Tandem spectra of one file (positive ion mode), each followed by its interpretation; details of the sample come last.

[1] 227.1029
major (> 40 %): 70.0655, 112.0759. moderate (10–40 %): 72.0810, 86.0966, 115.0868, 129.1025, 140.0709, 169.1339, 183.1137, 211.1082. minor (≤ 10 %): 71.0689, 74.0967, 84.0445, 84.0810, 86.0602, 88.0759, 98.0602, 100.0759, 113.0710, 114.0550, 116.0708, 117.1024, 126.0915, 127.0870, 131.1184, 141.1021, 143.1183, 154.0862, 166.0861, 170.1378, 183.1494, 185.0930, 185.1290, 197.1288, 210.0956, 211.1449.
Ion C10H15N2O4+, likely [M+H]+ of C10H14N2O4; structure open. Class: Carboxylic acids and derivatives. Observed at 0.6 min.
Assigned peaks: 70.0655 C4H8N+ | 72.0810 C4H10N+ | 74.0967 C4H12N+ | 84.0445 C4H6NO+ | 84.0810 C5H10N+ | 86.0602 C4H8NO+ | 86.0966 C5H12N+ | 98.0602 C5H8NO+ | 100.0759 C5H10NO+ | 112.0759 C6H10NO+ | 115.0868 C5H11N2O+ | 116.0708 C5H10NO2+ | 127.0870 C6H11N2O+ | 129.1025 C6H13N2O+ (C4H2O3 lost) | 140.0709 C7H10NO2+ (C3H5NO2 lost) | 143.1183 C7H15N2O+ (C3O3 lost) | 154.0862 C8H12NO2+ (C2H3NO2 lost) | 166.0861 C9H12NO2+ (CH3NO2 lost) | 183.1137 C9H15N2O2+ (CO2 lost)

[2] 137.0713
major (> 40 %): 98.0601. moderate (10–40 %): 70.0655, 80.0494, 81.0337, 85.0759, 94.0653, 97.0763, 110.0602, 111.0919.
Best ion formula, uncertain: C7H9N2O+. Observed at 0.6 min.
Assigned peaks: 70.0655 C4H8N+ (C3HNO lost) | 80.0494 C5H6N+ (C2H3NO lost) | 81.0337 C5H5O+ (C2H4N2 lost) | 94.0653 C6H8N+ (HNCO lost) | 98.0601 C5H8NO+ (C2HN lost) | 110.0602 C6H8NO+ (HCN lost)

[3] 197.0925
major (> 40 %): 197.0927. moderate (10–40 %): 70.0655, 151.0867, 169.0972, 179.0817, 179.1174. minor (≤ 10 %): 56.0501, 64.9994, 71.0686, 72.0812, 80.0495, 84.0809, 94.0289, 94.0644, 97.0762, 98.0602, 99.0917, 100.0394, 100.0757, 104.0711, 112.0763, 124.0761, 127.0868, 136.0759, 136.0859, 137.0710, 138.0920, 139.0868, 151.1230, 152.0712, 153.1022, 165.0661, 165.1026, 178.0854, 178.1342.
Composition C9H13N2O3+; not identified further. Observed at 0.6 min.
Assigned peaks: 56.0501 C3H6N+ | 70.0655 C4H8N+ | 72.0812 C4H10N+ | 80.0495 C5H6N+ | 84.0809 C5H10N+ | 94.0289 C5H4NO+ | 94.0644 C6H8N+ | 97.0762 C5H9N2+ | 98.0602 C5H8NO+ (C4H5NO2 lost) | 99.0917 C5H11N2+ (C4H2O3 lost) | 100.0394 C4H6NO2+ (C5H7NO lost) | 100.0757 C5H10NO+ (C4H3NO2 lost) | 104.0711 C4H10NO2+ (C5H3NO lost) | 112.0763 C6H10NO+ (C3H3NO2 lost) | 124.0761 C7H10NO+ (C2H3NO2 lost) | 127.0868 C6H11N2O+ (C3H2O2 lost) | 136.0759 C8H10NO+ (CH3NO2 lost) | 137.0710 C7H9N2O+ (C2H4O2 lost) | 138.0920 C8H12NO+ (CHNO2 lost) | 139.0868 C7H11N2O+ (C2H2O2 lost) | 151.0867 C8H11N2O+ (CH2O2 lost) | 152.0712 C8H10NO2+ (CH3NO lost) | 153.1022 C8H13N2O+ (CO2 lost) | 165.0661 C8H9N2O2+ (CH4O lost) | 169.0972 C8H13N2O2+ (CO lost) | 179.0817 C9H11N2O2+ (H2O lost) | 197.0927 C9H13N2O3+ (precursor)

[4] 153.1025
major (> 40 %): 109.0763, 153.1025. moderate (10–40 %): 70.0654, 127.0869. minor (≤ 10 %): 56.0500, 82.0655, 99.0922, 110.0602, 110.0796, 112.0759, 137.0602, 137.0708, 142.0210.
Composition C8H13N2O+; not identified further. Observed at 0.6 min.
Assigned peaks: 56.0500 C3H6N+ (C5H7NO lost) | 70.0654 C4H8N+ (C4H5NO lost) | 82.0655 C5H8N+ (C3H5NO lost) | 99.0922 C5H11N2+ (C3H2O lost) | 109.0763 C6H9N2+ (C2H4O lost) | 110.0602 C6H8NO+ (C2H5N lost) | 112.0759 C6H10NO+ (C2H3N lost) | 127.0869 C6H11N2O+ (C2H2 lost) | 137.0708 C7H9N2O+ (CH4 lost) | 153.1025 C8H13N2O+ (precursor)

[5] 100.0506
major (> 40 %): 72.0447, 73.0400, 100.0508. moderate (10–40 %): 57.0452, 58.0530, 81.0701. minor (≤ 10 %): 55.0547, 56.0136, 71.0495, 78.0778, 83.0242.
Ion C3H6N3O+, likely [M+H]+ of C3H5N3O; structure open. Observed at 0.2 min.
Assigned peaks: 56.0136 C2H2NO+ (CH4N2 lost) | 57.0452 C2H5N2+ (HNCO lost) | 73.0400 C2H5N2O+ (HCN lost) | 83.0242 C3H3N2O+ (NH3 lost) | 100.0508 C3H6N3O+ (precursor)

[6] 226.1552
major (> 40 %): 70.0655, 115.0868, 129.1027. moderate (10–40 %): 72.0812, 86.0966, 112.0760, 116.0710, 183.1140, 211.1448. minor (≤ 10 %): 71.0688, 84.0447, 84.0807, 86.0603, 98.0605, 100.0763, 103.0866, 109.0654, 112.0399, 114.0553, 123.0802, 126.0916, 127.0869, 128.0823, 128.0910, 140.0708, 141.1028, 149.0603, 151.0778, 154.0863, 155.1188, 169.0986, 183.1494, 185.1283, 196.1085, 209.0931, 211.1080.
Composition C11H20N3O2+; not identified further. Observed at 0.7 min.
Assigned peaks: 70.0655 C4H8N+ | 72.0812 C4H10N+ | 84.0447 C4H6NO+ | 86.0603 C4H8NO+ | 86.0966 C5H12N+ | 98.0605 C5H8NO+ | 100.0763 C5H10NO+ | 112.0399 C5H6NO2+ | 112.0760 C6H10NO+ | 115.0868 C5H11N2O+ | 116.0710 C5H10NO2+ | 126.0916 C7H12NO+ | 127.0869 C6H11N2O+ (C5H9NO lost) | 129.1027 C6H13N2O+ (C5H7NO lost) | 140.0708 C7H10NO2+ (C4H10N2 lost) | 141.1028 C7H13N2O+ (C4H7NO lost) | 154.0863 C8H12NO2+ (C3H8N2 lost) | 183.1140 C9H15N2O2+ (C2H5N lost) | 183.1494 C10H19N2O+ (HNCO lost)

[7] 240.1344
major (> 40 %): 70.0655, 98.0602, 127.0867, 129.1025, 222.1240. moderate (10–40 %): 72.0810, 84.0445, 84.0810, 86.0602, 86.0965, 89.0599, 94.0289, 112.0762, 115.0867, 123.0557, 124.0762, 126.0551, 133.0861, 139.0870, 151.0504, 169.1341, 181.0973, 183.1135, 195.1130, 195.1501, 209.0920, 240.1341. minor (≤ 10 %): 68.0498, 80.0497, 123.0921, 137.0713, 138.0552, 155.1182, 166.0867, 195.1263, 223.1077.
Composition C11H18N3O3+; not identified further. Class: Carboxylic acids and derivatives. Observed at 0.6 min.
Assigned peaks: 68.0498 C4H6N+ | 70.0655 C4H8N+ | 72.0810 C4H10N+ | 80.0497 C5H6N+ | 84.0445 C4H6NO+ | 84.0810 C5H10N+ | 86.0602 C4H8NO+ | 86.0965 C5H12N+ | 94.0289 C5H4NO+ | 98.0602 C5H8NO+ | 112.0762 C6H10NO+ | 115.0867 C5H11N2O+ | 123.0557 C6H7N2O+ | 124.0762 C7H10NO+ | 126.0551 C6H8NO2+ | 127.0867 C6H11N2O+ | 129.1025 C6H13N2O+ | 137.0713 C7H9N2O+ | 138.0552 C7H8NO2+ | 139.0870 C7H11N2O+ | 151.0504 C7H7N2O2+ (C4H11NO lost) | 155.1182 C8H15N2O+ (C3H3NO2 lost) | 166.0867 C9H12NO2+ (C2H6N2O lost) | 169.1341 C9H17N2O+ (C2HNO2 lost) | 181.0973 C9H13N2O2+ (C2H5NO lost) | 183.1135 C9H15N2O2+ (C2H3NO lost) | 195.1130 C10H15N2O2+ (CH3NO lost) | 209.0920 C10H13N2O3+ (CH5N lost) | 222.1240 C11H16N3O2+ (H2O lost) | 223.1077 C11H15N2O3+ (NH3 lost) | 240.1341 C11H18N3O3+ (precursor)

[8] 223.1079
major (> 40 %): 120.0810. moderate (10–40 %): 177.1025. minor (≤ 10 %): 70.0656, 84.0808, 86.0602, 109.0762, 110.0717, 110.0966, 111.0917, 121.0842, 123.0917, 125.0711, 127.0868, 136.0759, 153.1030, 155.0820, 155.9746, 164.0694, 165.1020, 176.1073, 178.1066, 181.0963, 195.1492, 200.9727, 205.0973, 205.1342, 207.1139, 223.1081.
Composition C11H15N2O3+; not identified further. Class: Carboxylic acids and derivatives. Observed at 0.6 min.
Assigned peaks: 70.0656 C4H8N+ | 110.0966 C7H12N+ | 120.0810 C8H10N+ | 177.1025 C10H13N2O+ (CH2O2 lost) | 223.1081 C11H15N2O3+ (precursor)

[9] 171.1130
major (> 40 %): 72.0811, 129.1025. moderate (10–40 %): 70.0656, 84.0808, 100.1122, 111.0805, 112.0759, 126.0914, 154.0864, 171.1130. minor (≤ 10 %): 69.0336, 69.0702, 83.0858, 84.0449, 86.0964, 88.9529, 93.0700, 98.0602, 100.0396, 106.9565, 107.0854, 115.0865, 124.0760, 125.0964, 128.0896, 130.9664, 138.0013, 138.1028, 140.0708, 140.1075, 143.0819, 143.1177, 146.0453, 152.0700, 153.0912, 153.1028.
Composition C8H15N2O2+; not identified further. Observed at 0.7 min.
Assigned peaks: 70.0656 C4H8N+ | 72.0811 C4H10N+ (C4H5NO2 lost) | 84.0808 C5H10N+ (C3H5NO2 lost) | 93.0700 C7H9+ (CH6N2O2 lost) | 98.0602 C5H8NO+ (C3H7NO lost) | 100.1122 C6H14N+ (C2HNO2 lost) | 111.0805 C7H11O+ (CH4N2O lost) | 112.0759 C6H10NO+ (C2H5NO lost) | 115.0865 C5H11N2O+ (C3H4O lost) | 124.0760 C7H10NO+ (CH5NO lost) | 126.0914 C7H12NO+ (CH3NO lost) | 129.1025 C6H13N2O+ (C2H2O lost) | 153.1028 C8H13N2O+ (H2O lost) | 154.0864 C8H12NO2+ (NH3 lost) | 171.1130 C8H15N2O2+ (precursor)

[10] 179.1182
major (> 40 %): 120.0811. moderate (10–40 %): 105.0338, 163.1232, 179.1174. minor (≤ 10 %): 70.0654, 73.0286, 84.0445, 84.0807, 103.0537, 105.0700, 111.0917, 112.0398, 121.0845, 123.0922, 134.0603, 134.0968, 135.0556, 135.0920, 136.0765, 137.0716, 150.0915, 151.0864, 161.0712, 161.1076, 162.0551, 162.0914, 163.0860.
Composition C10H15N2O+; not identified further. Observed at 0.7 min.
Assigned peaks: 105.0338 C7H5O+ (C3H10N2 lost) | 111.0917 C6H11N2+ (C4H4O lost) | 120.0811 C8H10N+ (C2H5NO lost) | 134.0968 C9H12N+ (CH3NO lost) | 135.0556 C7H7N2O+ (C3H8 lost) | 161.1076 C10H13N2+ (H2O lost) | 162.0914 C10H12NO+ (NH3 lost) | 179.1174 C10H15N2O+ (precursor)

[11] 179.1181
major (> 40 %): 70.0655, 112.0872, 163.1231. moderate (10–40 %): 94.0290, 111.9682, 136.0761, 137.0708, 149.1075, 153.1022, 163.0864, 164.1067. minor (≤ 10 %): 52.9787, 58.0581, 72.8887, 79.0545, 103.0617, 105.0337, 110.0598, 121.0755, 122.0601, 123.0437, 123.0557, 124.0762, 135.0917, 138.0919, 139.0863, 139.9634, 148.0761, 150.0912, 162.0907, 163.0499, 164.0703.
Composition C10H15N2O+; not identified further. Observed at 0.6 min.
Assigned peaks: 70.0655 C4H8N+ | 94.0290 C5H4NO+ (C5H11N lost) | 105.0337 C7H5O+ (C3H10N2 lost) | 110.0598 C6H8NO+ (C4H7N lost) | 121.0755 C7H9N2+ (C3H6O lost) | 122.0601 C7H8NO+ (C3H7N lost) | 123.0557 C6H7N2O+ (C4H8 lost) | 135.0917 C8H11N2+ (C2H4O lost) | 136.0761 C8H10NO+ (C2H5N lost) | 137.0708 C7H9N2O+ (C3H6 lost) | 138.0919 C8H12NO+ (C2H3N lost) | 139.0863 C7H11N2O+ (C3H4 lost) | 148.0761 C9H10NO+ (CH5N lost) | 149.1075 C9H13N2+ (CH2O lost) | 153.1022 C8H13N2O+ (C2H2 lost) | 163.0864 C9H11N2O+ (CH4 lost)

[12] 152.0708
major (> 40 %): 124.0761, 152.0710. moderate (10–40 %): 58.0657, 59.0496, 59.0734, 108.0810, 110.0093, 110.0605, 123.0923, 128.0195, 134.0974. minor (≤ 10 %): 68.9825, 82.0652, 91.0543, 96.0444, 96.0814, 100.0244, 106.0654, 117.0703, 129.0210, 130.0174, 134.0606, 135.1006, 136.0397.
Composition C8H10NO2+; not identified further. Observed at 0.7 min.
Assigned peaks: 59.0496 C3H7O+ (C5H3NO lost) | 82.0652 C5H8N+ (C3H2O2 lost) | 91.0543 C7H7+ (CH3NO2 lost) | 96.0444 C5H6NO+ (C3H4O lost) | 96.0814 C6H10N+ (C2O2 lost) | 106.0654 C7H8N+ (CH2O2 lost) | 108.0810 C7H10N+ (CO2 lost) | 110.0605 C6H8NO+ (C2H2O lost) | 124.0761 C7H10NO+ (CO lost) | 134.0606 C8H8NO+ (H2O lost) | 136.0397 C7H6NO2+ (CH4 lost) | 152.0710 C8H10NO2+ (precursor)

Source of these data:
Organism or sample type: Homo sapiens
Mass spectrometer: Q Exactive
Material: tooth crown (enamel and dentin)
Method: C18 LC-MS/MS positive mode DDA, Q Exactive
Treatment: hydrogen peroxide bleaching
Data set: phase 3 300 human teeth samples
Repository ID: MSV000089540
